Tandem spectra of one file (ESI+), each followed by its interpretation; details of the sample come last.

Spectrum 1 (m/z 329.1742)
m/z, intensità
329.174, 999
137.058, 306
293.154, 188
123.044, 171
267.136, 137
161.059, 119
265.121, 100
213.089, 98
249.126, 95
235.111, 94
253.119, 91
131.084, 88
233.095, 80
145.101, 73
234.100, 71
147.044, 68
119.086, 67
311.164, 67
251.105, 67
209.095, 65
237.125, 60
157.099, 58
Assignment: Ion formula C20H25O4+; adduct and structure open. Retention time: 4.8 min.
Fragment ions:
119.086 = C9H11+
123.044 = C7H7O2+
131.084 = C10H11+ loss of C10H14O4
137.058 = C8H9O2+ loss of C12H16O2
145.101 = C11H13+ loss of C9H12O4
147.044 = C9H7O2+ loss of C11H18O2
157.099 = C12H13+ loss of C8H12O4
161.059 = C10H9O2+ loss of C10H16O2
209.095 = C15H13O+ loss of C5H12O3
213.089 = C14H13O2+ loss of C6H12O2
233.095 = C17H13O+ loss of C3H12O3
235.111 = C17H15O+ loss of C3H10O3
237.125 = C17H17O+ loss of C3H8O3
249.126 = C18H17O+ loss of C2H8O3
251.105 = C17H15O2+ loss of C3H10O2
265.121 = C18H17O2+ loss of C2H8O2
267.136 = C18H19O2+ loss of C2H6O2
293.154 = C20H21O2+ loss of 2 H2O
311.164 = C20H23O3+ loss of H2O
329.174 = C20H25O4+ precursor

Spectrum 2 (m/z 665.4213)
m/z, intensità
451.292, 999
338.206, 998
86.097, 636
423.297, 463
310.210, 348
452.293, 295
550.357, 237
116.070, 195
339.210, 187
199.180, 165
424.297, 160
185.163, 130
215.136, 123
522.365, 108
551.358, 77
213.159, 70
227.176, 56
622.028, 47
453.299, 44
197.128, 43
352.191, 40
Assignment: Ion C33H57N6O8+, likely [M+H]+ of C33H56N6O8; structure open. Likely class: Polypeptides. Retention time: 4.9 min.
Fragment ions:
86.097 = C5H12N+
116.070 = C5H10NO2+
185.163 = C10H21N2O+
197.128 = C10H17N2O2+
199.180 = C11H23N2O+
213.159 = C11H21N2O2+
227.176 = C12H23N2O2+
310.210 = C16H28N3O3+
338.206 = C17H28N3O4+
451.292 = C23H39N4O5+
550.357 = C28H48N5O6+ loss of C5H9NO2

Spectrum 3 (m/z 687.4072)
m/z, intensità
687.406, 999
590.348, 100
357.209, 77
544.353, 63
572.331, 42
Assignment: Ion C33H56N6NaO8+, likely [M+Na]+ of C33H56N6O8; structure open. Likely class: Polypeptides. This ion alone may not settle the call. Retention time: 4.9 min.

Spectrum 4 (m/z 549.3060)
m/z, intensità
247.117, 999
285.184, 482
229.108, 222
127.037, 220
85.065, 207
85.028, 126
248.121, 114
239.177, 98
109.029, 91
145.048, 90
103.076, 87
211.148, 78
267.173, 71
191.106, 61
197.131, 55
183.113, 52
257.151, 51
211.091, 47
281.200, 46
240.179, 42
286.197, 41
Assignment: Ion formula C30H45O9+; adduct and structure open. Likely class: Prenol lipids. Retention time: 5.0 min.
Possible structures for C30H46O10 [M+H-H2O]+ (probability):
C=C1C2CCC3C4(C)CC(OC5OC(CO)C(O)C(O)C5OC(=O)CC(C)C)CC(C(=O)O)C4CCC3(C2)C1O: 0.08
C=C1C2CCC3C4(C)CC(OC5OC(COC(=O)CC(C)C)C(O)C(O)C5O)CC(C(=O)O)C4CCC3(C2)C1O: 0.06
not listed: 0.86
Fragment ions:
85.028 = C4H5O2+
85.065 = C5H9O+
103.076 = C5H11O2+
109.029 = C6H5O2+
127.037 = C6H7O3+
145.048 = C6H9O4+
191.106 = C12H15O2+
197.131 = C15H17+
211.148 = C16H19+
229.108 = C11H17O5+
239.177 = C18H23+
247.117 = C11H19O6+
257.151 = C17H21O2+
267.173 = C19H23O+
285.184 = C19H25O2+

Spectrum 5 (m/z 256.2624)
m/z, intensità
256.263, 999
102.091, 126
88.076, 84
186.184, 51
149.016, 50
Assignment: Ion C16H34NO+, likely [M+H]+ of C16H33NO; structure open. Retention time: 8.3 min.
Possible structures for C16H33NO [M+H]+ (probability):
N-(3-methylbutyl)undecanamide, CCCCCCCCCCC(=O)NCCC(C)C: 0.11
amylamine-C11:0, CCCCCCCCCCC(=O)NCCCCC: 0.10
N-dodecylbutanamide, CCCCCCCCCCCCNC(=O)CCC: 0.04
N-tetradecylacetamide, CCCCCCCCCCCCCCNC(C)=O: 0.03
not listed: 0.72
Fragment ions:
88.076 = C4H10NO+ loss of C12H24
102.091 = C5H12NO+ loss of C11H22
186.184 = C11H24NO+ loss of C5H10
256.263 = C16H34NO+ precursor

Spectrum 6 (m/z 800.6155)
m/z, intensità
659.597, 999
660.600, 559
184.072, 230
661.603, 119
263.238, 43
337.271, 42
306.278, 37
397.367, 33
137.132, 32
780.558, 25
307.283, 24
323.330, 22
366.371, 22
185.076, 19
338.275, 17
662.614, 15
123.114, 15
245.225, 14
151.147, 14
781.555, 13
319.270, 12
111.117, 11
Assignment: Ion formula C45H87NO8P+; adduct and structure open. Likely class: Glycerophospholipids. Retention time: 9.3 min.
Fragment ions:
184.072 = C5H15NO4P+
263.238 = C18H31O+
337.271 = C21H37O3+
659.597 = C43H79O4+ loss of C2H8NO4P
660.600 = C39H83NO4P+ loss of C6H4O4

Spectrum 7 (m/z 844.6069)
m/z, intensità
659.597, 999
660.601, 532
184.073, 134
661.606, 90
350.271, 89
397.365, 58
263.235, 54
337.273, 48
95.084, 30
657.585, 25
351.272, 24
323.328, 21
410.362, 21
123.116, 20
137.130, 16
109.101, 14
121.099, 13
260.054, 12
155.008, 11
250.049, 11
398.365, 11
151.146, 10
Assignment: Lipid: PS 40:2 (C46H86NO10P, [M+H]+). Retention time: 9.4 min.
Fragment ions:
263.235 = C18H31O+
337.273 = C21H37O3+
397.365 = C25H49O3+
659.597 = C43H79O4+ loss of C3H8NO6P
660.601 = C39H83NO4P+ loss of C7H4O6

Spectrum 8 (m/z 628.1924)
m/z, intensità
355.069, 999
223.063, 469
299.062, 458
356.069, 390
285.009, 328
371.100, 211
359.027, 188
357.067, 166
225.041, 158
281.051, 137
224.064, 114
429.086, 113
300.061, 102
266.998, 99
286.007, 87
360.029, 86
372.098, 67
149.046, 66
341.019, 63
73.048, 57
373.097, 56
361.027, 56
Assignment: Precursor ion composition C27H34NO16+; no structure assigned. Retention time: 9.5 min.
Fragment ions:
266.998 = C7H7O11+
281.051 = C9H13O10+
285.009 = C7H9O12+
355.069 = C8H19O15+
373.097 = C12H21O13+
429.086 = C14H21O15+ loss of C13H13NO

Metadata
Source given for the study: food metagenome
Acquired on: maXis
Study design: A broad survey of food and beverage samples (plant, animal, fungal, complex foods and drinks) profiled by untargeted LC-MS/MS after a standard ethanol extraction. The design is a reference catalogue of many food types rather than a controlled intervention.
This injection: method: C18 reverse phase UHPLC, ESI positive, Bruker maXis impact HD; material: Candy_NFS; food category: food_source_complex; extract: ethanol-water (19:1); setting: solid material, frozen
Title: GFOP - Food - Beverage - Data set 1
Accession: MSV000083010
